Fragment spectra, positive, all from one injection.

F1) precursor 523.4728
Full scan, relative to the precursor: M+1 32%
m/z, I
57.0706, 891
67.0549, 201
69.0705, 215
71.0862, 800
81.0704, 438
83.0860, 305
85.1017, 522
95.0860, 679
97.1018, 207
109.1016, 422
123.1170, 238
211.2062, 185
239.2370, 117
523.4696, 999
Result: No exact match. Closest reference: DG 34:1 ([M+H-H2O]+ 577.5190), shifted by -54.0470 (-C4H6). That gives C33H63O4+. The scaffold is a hypothesis. Observed at 1006 s.
Fragment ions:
  m/z 523.4696 C33H63O4+ (precursor)
  m/z 239.2370 C16H31O+
  m/z 211.2062 C14H27O+
  m/z 123.1170 C9H15+
  m/z 109.1016 C8H13+
  m/z 97.1018 C7H13+
  m/z 95.0860 C7H11+
  m/z 85.1017 C6H13+
  m/z 83.0860 C6H11+
  m/z 81.0704 C6H9+
  m/z 71.0862 C5H11+
  m/z 69.0705 C5H9+
  m/z 67.0549 C5H7+
  m/z 57.0706 C4H9+

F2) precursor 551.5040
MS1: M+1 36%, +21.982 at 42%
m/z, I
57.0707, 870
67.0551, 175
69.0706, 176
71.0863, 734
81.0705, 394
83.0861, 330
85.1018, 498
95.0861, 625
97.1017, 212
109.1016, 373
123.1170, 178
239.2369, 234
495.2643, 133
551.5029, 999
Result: Ion formula C35H67O4+; adduct and structure open. Observed at 1009 s.
Fragment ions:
  m/z 551.5029 C35H67O4+ (precursor)
  m/z 239.2369 C16H31O+
  m/z 123.1170 C9H15+
  m/z 109.1016 C8H13+
  m/z 97.1017 C7H13+
  m/z 95.0861 C7H11+
  m/z 85.1018 C6H13+
  m/z 83.0861 C6H11+
  m/z 81.0705 C6H9+
  m/z 71.0863 C5H11+
  m/z 69.0706 C5H9+
  m/z 67.0551 C5H7+
  m/z 57.0707 C4H9+

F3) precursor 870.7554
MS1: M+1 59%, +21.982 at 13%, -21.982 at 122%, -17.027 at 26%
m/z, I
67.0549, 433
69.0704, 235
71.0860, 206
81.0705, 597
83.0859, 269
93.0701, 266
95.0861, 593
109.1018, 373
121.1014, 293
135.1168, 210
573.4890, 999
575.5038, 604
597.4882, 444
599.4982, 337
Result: triacylglycerol; TG 52:5; C55H96O6; [M+NH4]+. Observed at 1012 s.
Fragment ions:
  m/z 597.4882 C39H65O4+
  m/z 575.5038 C37H67O4+
  m/z 573.4890 C37H65O4+
  m/z 135.1168 C10H15+
  m/z 121.1014 C9H13+
  m/z 109.1018 C8H13+
  m/z 95.0861 C7H11+
  m/z 93.0701 C7H9+
  m/z 83.0859 C6H11+
  m/z 81.0705 C6H9+
  m/z 71.0860 C5H11+
  m/z 69.0704 C5H9+
  m/z 67.0549 C5H7+

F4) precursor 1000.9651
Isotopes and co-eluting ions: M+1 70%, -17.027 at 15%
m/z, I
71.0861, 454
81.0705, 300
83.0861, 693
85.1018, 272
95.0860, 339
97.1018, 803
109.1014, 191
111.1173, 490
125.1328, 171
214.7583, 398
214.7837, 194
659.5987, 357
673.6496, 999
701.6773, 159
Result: Likely formula C65H122O5 ([M+NH4]+, ion C65H126NO5+). Observed at 985 s.
Fragment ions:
  m/z 673.6496 C45H85O3+
  m/z 659.5987 C43H79O4+
  m/z 125.1328 C9H17+
  m/z 111.1173 C8H15+
  m/z 109.1014 C8H13+
  m/z 97.1018 C7H13+
  m/z 95.0860 C7H11+
  m/z 85.1018 C6H13+
  m/z 83.0861 C6H11+
  m/z 81.0705 C6H9+
  m/z 71.0861 C5H11+

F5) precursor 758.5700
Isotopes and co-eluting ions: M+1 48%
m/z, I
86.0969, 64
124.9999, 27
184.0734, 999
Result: [M+H]+ of PC 34:2, C42H80NO8P. Observed at 1003 s.
Fragment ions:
  m/z 184.0734 C5H15NO4P+
  m/z 86.0969 C5H12N+

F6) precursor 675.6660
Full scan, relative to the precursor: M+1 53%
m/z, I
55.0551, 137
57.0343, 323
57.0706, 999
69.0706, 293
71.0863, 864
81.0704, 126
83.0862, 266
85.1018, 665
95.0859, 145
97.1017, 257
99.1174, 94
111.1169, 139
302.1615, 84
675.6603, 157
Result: Formula only (level 4): ion C45H87O3+; adduct uncertain. Observed at 995 s.
Fragment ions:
  m/z 675.6603 C45H87O3+ (precursor)
  m/z 111.1169 C8H15+
  m/z 99.1174 C7H15+
  m/z 97.1017 C7H13+
  m/z 95.0859 C7H11+
  m/z 85.1018 C6H13+
  m/z 83.0862 C6H11+
  m/z 81.0704 C6H9+
  m/z 71.0863 C5H11+
  m/z 69.0706 C5H9+
  m/z 57.0706 C4H9+
  m/z 57.0343 C3H5O+
  m/z 55.0551 C4H7+

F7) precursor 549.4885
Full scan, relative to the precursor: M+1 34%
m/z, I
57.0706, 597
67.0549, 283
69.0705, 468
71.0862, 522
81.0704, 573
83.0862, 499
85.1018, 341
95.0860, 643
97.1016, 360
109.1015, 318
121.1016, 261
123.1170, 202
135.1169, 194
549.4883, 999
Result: Likely formula C35H66O5 ([M+H-H2O]+, ion C35H65O4+). Class: Glycerolipids. Observed at 1012 s.
Fragment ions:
  m/z 549.4883 C35H65O4+ (precursor)
  m/z 135.1169 C10H15+
  m/z 123.1170 C9H15+
  m/z 121.1016 C9H13+
  m/z 109.1015 C8H13+
  m/z 97.1016 C7H13+
  m/z 95.0860 C7H11+
  m/z 85.1018 C6H13+
  m/z 83.0862 C6H11+
  m/z 81.0704 C6H9+
  m/z 71.0862 C5H11+
  m/z 69.0705 C5H9+
  m/z 67.0549 C5H7+
  m/z 57.0706 C4H9+

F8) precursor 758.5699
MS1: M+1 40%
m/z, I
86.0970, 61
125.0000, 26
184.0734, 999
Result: [M+H]+ of PC 34:2, C42H80NO8P. Observed at 1026 s.
Fragment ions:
  m/z 184.0734 C5H15NO4P+
  m/z 86.0970 C5H12N+

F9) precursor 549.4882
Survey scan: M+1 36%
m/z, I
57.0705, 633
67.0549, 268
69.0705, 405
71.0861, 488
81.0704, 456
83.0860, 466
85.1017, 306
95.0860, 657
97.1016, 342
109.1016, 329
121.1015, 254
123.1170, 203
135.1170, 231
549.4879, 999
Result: Likely formula C35H66O5 ([M+H-H2O]+, ion C35H65O4+). Observed at 1037 s.
Fragment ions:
  m/z 549.4879 C35H65O4+ (precursor)
  m/z 135.1170 C10H15+
  m/z 123.1170 C9H15+
  m/z 121.1015 C9H13+
  m/z 109.1016 C8H13+
  m/z 97.1016 C7H13+
  m/z 95.0860 C7H11+
  m/z 85.1017 C6H13+
  m/z 83.0860 C6H11+
  m/z 81.0704 C6H9+
  m/z 71.0861 C5H11+
  m/z 69.0705 C5H9+
  m/z 67.0549 C5H7+
  m/z 57.0705 C4H9+

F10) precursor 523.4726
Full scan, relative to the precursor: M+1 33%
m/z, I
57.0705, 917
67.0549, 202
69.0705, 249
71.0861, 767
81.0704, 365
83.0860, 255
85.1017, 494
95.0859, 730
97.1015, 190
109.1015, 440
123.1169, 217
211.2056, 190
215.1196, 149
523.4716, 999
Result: Likely formula C33H64O5 ([M+H-H2O]+, ion C33H63O4+). Observed at 1035 s.
Fragment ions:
  m/z 523.4716 C33H63O4+ (precursor)
  m/z 211.2056 C14H27O+
  m/z 123.1169 C9H15+
  m/z 109.1015 C8H13+
  m/z 97.1015 C7H13+
  m/z 95.0859 C7H11+
  m/z 85.1017 C6H13+
  m/z 83.0860 C6H11+
  m/z 81.0704 C6H9+
  m/z 71.0861 C5H11+
  m/z 69.0705 C5H9+
  m/z 67.0549 C5H7+
  m/z 57.0705 C4H9+

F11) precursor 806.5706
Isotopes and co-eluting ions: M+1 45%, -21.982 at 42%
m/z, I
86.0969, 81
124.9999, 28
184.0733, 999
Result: [M+H]+ of PC 38:6, C46H80NO8P (rule-based lipid annotation). Observed at 1006 s.
Fragment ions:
  m/z 184.0733 C5H15NO4P+
  m/z 86.0969 C5H12N+

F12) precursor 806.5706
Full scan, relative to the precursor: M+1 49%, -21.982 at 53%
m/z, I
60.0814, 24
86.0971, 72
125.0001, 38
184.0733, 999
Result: PC 38:6, C46H80NO8P, [M+H]+; phosphatidylcholine by its class-specific fragments. Observed at 1040 s.
Fragment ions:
  m/z 184.0733 C5H15NO4P+
  m/z 86.0971 C5H12N+

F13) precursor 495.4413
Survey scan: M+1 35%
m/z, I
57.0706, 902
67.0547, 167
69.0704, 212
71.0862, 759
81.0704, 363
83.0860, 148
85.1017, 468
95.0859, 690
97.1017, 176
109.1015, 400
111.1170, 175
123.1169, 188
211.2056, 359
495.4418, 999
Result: Ion formula C31H59O4+; adduct and structure open. Observed at 998 s.
Fragment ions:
  m/z 495.4418 C31H59O4+ (precursor)
  m/z 211.2056 C14H27O+
  m/z 123.1169 C9H15+
  m/z 111.1170 C8H15+
  m/z 109.1015 C8H13+
  m/z 97.1017 C7H13+
  m/z 95.0859 C7H11+
  m/z 85.1017 C6H13+
  m/z 83.0860 C6H11+
  m/z 81.0704 C6H9+
  m/z 71.0862 C5H11+
  m/z 69.0704 C5H9+
  m/z 67.0547 C5H7+
  m/z 57.0706 C4H9+

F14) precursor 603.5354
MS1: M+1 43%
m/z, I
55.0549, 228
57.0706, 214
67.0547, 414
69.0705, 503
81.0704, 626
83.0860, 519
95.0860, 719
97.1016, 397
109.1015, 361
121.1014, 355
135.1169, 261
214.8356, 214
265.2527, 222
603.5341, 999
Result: Likely formula C39H72O5 ([M+H-H2O]+, ion C39H71O4+). Observed at 1041 s.
Fragment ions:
  m/z 603.5341 C39H71O4+ (precursor)
  m/z 265.2527 C18H33O+
  m/z 135.1169 C10H15+
  m/z 121.1014 C9H13+
  m/z 109.1015 C8H13+
  m/z 97.1016 C7H13+
  m/z 95.0860 C7H11+
  m/z 83.0860 C6H11+
  m/z 81.0704 C6H9+
  m/z 69.0705 C5H9+
  m/z 67.0547 C5H7+
  m/z 57.0706 C4H9+
  m/z 55.0549 C4H7+

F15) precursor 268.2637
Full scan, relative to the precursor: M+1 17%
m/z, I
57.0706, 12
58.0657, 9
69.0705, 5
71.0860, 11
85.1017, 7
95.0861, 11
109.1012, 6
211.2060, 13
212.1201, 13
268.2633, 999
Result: Ion formula C17H34NO+; adduct and structure open. Observed at 1031 s.
Fragment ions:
  m/z 268.2633 C17H34NO+ (precursor)
  m/z 211.2060 C14H27O+ (loss of C3H7N)
  m/z 109.1012 C8H13+ (loss of C9H21NO)
  m/z 95.0861 C7H11+ (loss of C10H23NO)
  m/z 85.1017 C6H13+ (loss of C11H21NO)
  m/z 71.0860 C5H11+ (loss of C12H23NO)
  m/z 69.0705 C5H9+ (loss of C12H25NO)
  m/z 58.0657 C3H8N+
  m/z 57.0706 C4H9+

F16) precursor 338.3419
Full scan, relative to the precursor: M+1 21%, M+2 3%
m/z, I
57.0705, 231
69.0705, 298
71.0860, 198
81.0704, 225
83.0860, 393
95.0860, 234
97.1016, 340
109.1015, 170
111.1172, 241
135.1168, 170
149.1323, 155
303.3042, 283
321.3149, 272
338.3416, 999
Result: FA 22:1 amide, C22H43NO, [M+H]+ (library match). Observed at 1026 s.
Fragment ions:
  m/z 338.3416 C22H44NO+ (precursor)
  m/z 321.3149 C22H41O+ (loss of NH3)
  m/z 149.1323 C11H17+ (loss of C11H27NO)
  m/z 135.1168 C10H15+
  m/z 111.1172 C8H15+
  m/z 109.1015 C8H13+
  m/z 97.1016 C7H13+
  m/z 95.0860 C7H11+
  m/z 83.0860 C6H11+
  m/z 81.0704 C6H9+
  m/z 71.0860 C5H11+
  m/z 69.0705 C5H9+
  m/z 57.0705 C4H9+

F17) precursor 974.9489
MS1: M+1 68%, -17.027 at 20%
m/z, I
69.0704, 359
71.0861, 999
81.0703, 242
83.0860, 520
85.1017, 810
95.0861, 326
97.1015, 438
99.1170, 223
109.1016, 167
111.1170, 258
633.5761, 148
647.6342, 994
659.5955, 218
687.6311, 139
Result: Likely formula C63H120O5 ([M+NH4]+, ion C63H124NO5+). Class: Glycerolipids. Observed at 988 s.
Fragment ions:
  m/z 647.6342 C43H83O3+
  m/z 111.1170 C8H15+
  m/z 109.1016 C8H13+
  m/z 99.1170 C7H15+
  m/z 97.1015 C7H13+
  m/z 95.0861 C7H11+
  m/z 85.1017 C6H13+
  m/z 83.0860 C6H11+
  m/z 81.0703 C6H9+
  m/z 71.0861 C5H11+
  m/z 69.0704 C5H9+

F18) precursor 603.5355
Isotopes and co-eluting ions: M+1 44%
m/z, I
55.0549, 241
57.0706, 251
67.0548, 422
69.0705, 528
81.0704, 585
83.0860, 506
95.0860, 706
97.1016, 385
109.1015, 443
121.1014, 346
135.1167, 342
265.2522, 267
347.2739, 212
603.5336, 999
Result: Likely formula C39H72O5 ([M+H-H2O]+, ion C39H71O4+). Observed at 1018 s.
Fragment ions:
  m/z 603.5336 C39H71O4+ (precursor)
  m/z 135.1167 C10H15+
  m/z 121.1014 C9H13+
  m/z 109.1015 C8H13+
  m/z 97.1016 C7H13+
  m/z 95.0860 C7H11+
  m/z 83.0860 C6H11+
  m/z 81.0704 C6H9+
  m/z 69.0705 C5H9+
  m/z 67.0548 C5H7+
  m/z 57.0706 C4H9+
  m/z 55.0549 C4H7+

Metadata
Species: Mus musculus
MS platform: Thermo Q Exactive HF-X Orbitrap
Genotype: wild type
Strain: C57BL/6J
Extract: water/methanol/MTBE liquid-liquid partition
Material: liver
Method: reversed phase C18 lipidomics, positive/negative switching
Run details: experimental factor(s): p53 +/+
Dataset: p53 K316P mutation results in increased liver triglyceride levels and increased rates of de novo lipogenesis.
